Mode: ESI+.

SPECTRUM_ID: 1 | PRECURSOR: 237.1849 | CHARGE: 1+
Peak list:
57.0702; I=222 = C4H9+
69.0700; I=144 = C5H9+
81.0699; I=209 = C6H9+
85.0649; I=369 = C5H9O+
93.0699; I=251 = C7H9+
95.0856; I=325 = C7H11+
105.0701; I=151 = C8H9+
107.0857; I=362 = C8H11+
109.1013; I=366 = C8H13+
119.0857; I=233 = C9H11+
121.1012; I=591 = C9H13+
123.1169; I=147 = C9H15+
131.0856; I=155
133.1013; I=177 = C10H13+
135.0807; I=179 = C9H11O+
135.1170; I=372 = C10H15+
145.1014; I=199
147.1170; I=237 = C11H15+ (loss of C4H10O2)
149.0961; I=226 = C10H13O+ (loss of C5H12O)
149.1325; I=221 = C11H17+ (loss of C4H8O2)
159.1167; I=323 = C12H15+ (loss of C3H10O2)
161.1325; I=382 = C12H17+ (loss of C3H8O2)
163.1116; I=311 = C11H15O+ (loss of C4H10O)
163.1483; I=148 = C12H19+ (loss of C3H6O2)
177.0913; I=242
177.1274; I=427 = C12H17O+ (loss of C3H8O)
177.1636; I=196 = C13H21+ (loss of C2H4O2)
191.1432; I=268 = C13H19O+ (loss of C2H6O)
191.1799; I=208 = C14H23+ (loss of CH2O2)
201.1639; I=410 = C15H21+ (loss of 2 H2O)
205.0865; I=236
205.1226; I=537
209.1537; I=266 = C13H21O2+ (loss of C2H4)
219.1382; I=308
219.1745; I=617 = C15H23O+ (loss of H2O)
237.1848; I=1000 = precursor
Annotation: The ion is C15H25O2+. Confidence 1.00. RT = 1143 s

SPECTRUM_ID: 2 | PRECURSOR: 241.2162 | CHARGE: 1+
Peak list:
57.0702; I=278 = C4H9+
69.0700; I=110 = C5H9+
81.0699; I=186 = C6H9+
83.0492; I=183 = C5H7O+
83.0855; I=94 = C6H11+
85.0648; I=375 = C5H9O+
93.0699; I=159 = C7H9+
95.0856; I=234 = C7H11+
97.0648; I=93 = C6H9O+
97.1012; I=102 = C7H13+
107.0856; I=239 = C8H11+
109.1012; I=197 = C8H13+
111.0441; I=416
121.1012; I=276 = C9H13+
123.1168; I=314 = C9H15+
125.0962; I=94 = C8H13O+
135.1170; I=226
145.1012; I=100
149.0960; I=141
149.1326; I=665
159.1167; I=107
163.1119; I=106
163.1482; I=232 = C12H19+ (loss of C3H10O2)
167.1431; I=1000 = C11H19O+ (loss of C4H10O)
177.1276; I=113
181.1224; I=226
181.1586; I=128 = C12H21O+ (loss of C3H8O)
187.1117; I=90
191.1430; I=89
195.1381; I=320
195.1741; I=103 = C13H23O+ (loss of C2H6O)
205.1223; I=161
205.1953; I=292 = C15H25+ (loss of 2 H2O)
223.1328; I=268
223.1694; I=272
223.2056; I=97 = C15H27O+ (loss of H2O)
Annotation: Likely formula C15H28O2 ([M+H]+, ion C15H29O2+). Confidence 0.95. RT = 1154 s

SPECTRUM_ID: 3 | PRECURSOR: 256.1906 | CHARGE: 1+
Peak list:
57.0702; I=67 = C4H9+
59.0494; I=40
69.0336; I=34
69.0700; I=97 = C5H9+
71.0491; I=47 = C4H7O+
81.0699; I=62 = C6H9+
83.0856; I=268 = C6H11+
93.0700; I=43 = C7H9+
95.0855; I=73 = C7H11+
97.1011; I=45 = C7H13+
107.0856; I=263 = C8H11+
109.1012; I=343 = C8H13+
111.0440; I=93 = C6H7O2+
111.0805; I=251 = C7H11O+
112.0475; I=36
121.1012; I=77 = C9H13+
123.1167; I=65 = C9H15+
129.0545; I=50 = C6H9O3+
135.1169; I=35
143.0702; I=49 = C7H11O3+
149.1325; I=262 = C11H17+
150.1357; I=55
156.0116; I=71
161.0809; I=67
165.1275; I=128 = C11H17O+ (loss of C3H9NO2)
167.1431; I=1000 = C11H19O+ (loss of C3H7NO2)
168.1467; I=110
178.1307; I=48
179.1431; I=83 = C12H19O+ (loss of C2H7NO2)
196.1413; I=70
206.1258; I=94
207.1380; I=292 = C13H19O2+ (loss of CH7NO)
224.1361; I=157
238.1878; I=33
239.1640; I=86 = C14H23O3+ (loss of NH3)
242.1467; I=238
Annotation: Likely formula C14H22O3 ([M+NH4]+, ion C14H26NO3+). Confidence 0.90. RT = 1155 s

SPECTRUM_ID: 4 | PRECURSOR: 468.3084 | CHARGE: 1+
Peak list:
86.0964; I=64 = C5H12N+
104.1069; I=506 = C5H14NO+
124.9998; I=47 = C2H6O4P+
170.0086; I=72
180.9102; I=44
184.0734; I=1000 = C5H15NO4P+
216.9080; I=187
304.1679; I=72
387.1758; I=47
412.2554; I=44
450.2987; I=81 = C22H45NO6P+ (loss of H2O)
468.3094; I=372 = precursor
Annotation: [M+H]+ of LPC 14:0, C22H46NO7P (rule-based lipid annotation). RT = 1140 s

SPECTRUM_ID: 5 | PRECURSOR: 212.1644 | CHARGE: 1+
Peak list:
69.0700; I=16
72.0808; I=16
79.0543; I=22
81.0699; I=26
82.0651; I=21
84.0808; I=15
93.0699; I=41 = C7H9+
95.0855; I=19
96.0808; I=37
107.0855; I=78 = C8H11+
109.1012; I=14
110.0965; I=24
135.1168; I=109 = C10H15+ (loss of C2H7NO2)
152.0443; I=13
152.1434; I=1000 = C10H18N+ (loss of C2H4O2)
180.1382; I=44 = C11H18NO+ (loss of CH4O)
198.1489; I=785 = C11H20NO2+ (loss of CH2)
212.1642; I=10 = precursor
Annotation: The ion is C12H22NO2+. Confidence 1.00. RT = 1154 s

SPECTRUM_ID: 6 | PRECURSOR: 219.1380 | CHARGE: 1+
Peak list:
81.0701; I=20
93.0699; I=13
95.0491; I=34
95.0855; I=67 = C7H11+
97.0647; I=12
101.0596; I=16
105.0698; I=17
107.0854; I=13
119.0856; I=28
121.1011; I=19
123.0441; I=43 = C7H7O2+ (loss of C7H12)
123.0804; I=185 = C8H11O+ (loss of C6H8O)
131.0856; I=34
133.1011; I=19
134.1045; I=12
135.0805; I=13
137.0961; I=58 = C9H13O+ (loss of C5H6O)
141.0005; I=39
145.0647; I=13
145.1012; I=42 = C11H13+ (loss of C3H6O2)
149.0599; I=23
149.0961; I=216 = C10H13O+ (loss of C4H6O)
159.0805; I=33
159.1169; I=41 = C12H15+ (loss of C2H4O2)
161.0961; I=25
162.1040; I=21
163.0753; I=17
170.1259; I=45
173.0959; I=13
173.1325; I=113 = C13H17+ (loss of CH2O2)
177.0910; I=18
177.1274; I=1000 = C12H17O+ (loss of C2H2O)
191.1430; I=61 = C13H19O+ (loss of CO)
201.1273; I=69 = C14H17O+ (loss of H2O)
201.1639; I=12
219.1380; I=512 = precursor
Annotation: The ion is C14H19O2+. Confidence 1.00. RT = 1153 s

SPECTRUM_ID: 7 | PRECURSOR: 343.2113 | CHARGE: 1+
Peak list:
95.0493; I=69 = C6H7O+
95.0856; I=24
99.0804; I=66 = C6H11O+
107.0856; I=19
109.0649; I=26
109.1014; I=24
111.0441; I=19
115.0390; I=61 = C5H7O3+
133.1011; I=19
135.1168; I=20
137.0961; I=21
149.0962; I=20
159.1172; I=28
167.1069; I=58 = C10H15O2+
173.1328; I=22
177.0909; I=22
177.1273; I=28
187.1481; I=22
191.1068; I=19
191.1432; I=18
195.1019; I=26
197.1332; I=18
199.1329; I=69 = C11H19O3+
201.1273; I=30
215.1430; I=30
219.1381; I=166
223.0969; I=22
233.1537; I=91 = C15H21O2+
237.1486; I=79 = C14H21O3+
251.1642; I=381 = C15H23O3+ (loss of C3H8O3)
261.1487; I=1000 = C16H21O3+ (loss of C2H10O3)
265.1797; I=25
279.1591; I=127 = C16H23O4+ (loss of C2H8O2)
279.1961; I=18
293.1747; I=463 = C17H25O4+ (loss of CH6O2)
325.1794; I=20
Annotation: Likely formula C18H30O6 ([M+H]+, ion C18H31O6+). Confidence 0.98. RT = 1150 s

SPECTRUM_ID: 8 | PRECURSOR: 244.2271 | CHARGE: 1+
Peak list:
69.0699; I=130 = C5H9+
81.0700; I=80 = C6H9+
83.0855; I=77 = C6H11+
85.0648; I=55 = C5H9O+
93.0699; I=36
95.0856; I=303 = C7H11+
97.1012; I=28
99.0803; I=59 = C6H11O+
107.0855; I=104 = C8H11+
109.1012; I=302 = C8H13+
111.1168; I=42 = C8H15+
113.0960; I=38
121.1012; I=204 = C9H13+
123.1168; I=210 = C9H15+
125.0961; I=31
127.1117; I=68 = C8H15O+
135.1168; I=234
137.1325; I=29
139.0753; I=54
139.1118; I=62
149.1326; I=361 = C11H17+ (loss of C3H13NO2)
151.1481; I=570 = C11H19+ (loss of C3H11NO2)
153.0910; I=46
153.1277; I=82
165.1639; I=54 = C12H21+ (loss of C2H9NO2)
167.1433; I=70 = C11H19O+ (loss of C3H11NO)
191.1794; I=1000 = C14H23+ (loss of 2 H2O + NH3)
195.1383; I=96
209.1540; I=77
209.1900; I=86 = C14H25O+ (loss of H2O + NH3)
212.1360; I=27
212.1641; I=32
216.8286; I=52
226.1796; I=32
227.1646; I=106
227.2005; I=946 = C14H27O2+ (loss of NH3)
Annotation: The ion is C14H30NO2+. Confidence 1.00. RT = 1152 s

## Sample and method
Listed for the study as a whole: Synechococcus, environmental samples
Instrument: Q Exactive HF
Preparation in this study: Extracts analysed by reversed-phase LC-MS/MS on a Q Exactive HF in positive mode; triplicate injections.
Method: positive mode LC-MS/MS, Q Exactive HF
Title: DOM Interlab-LCMS 2021 - Lab24
Accession: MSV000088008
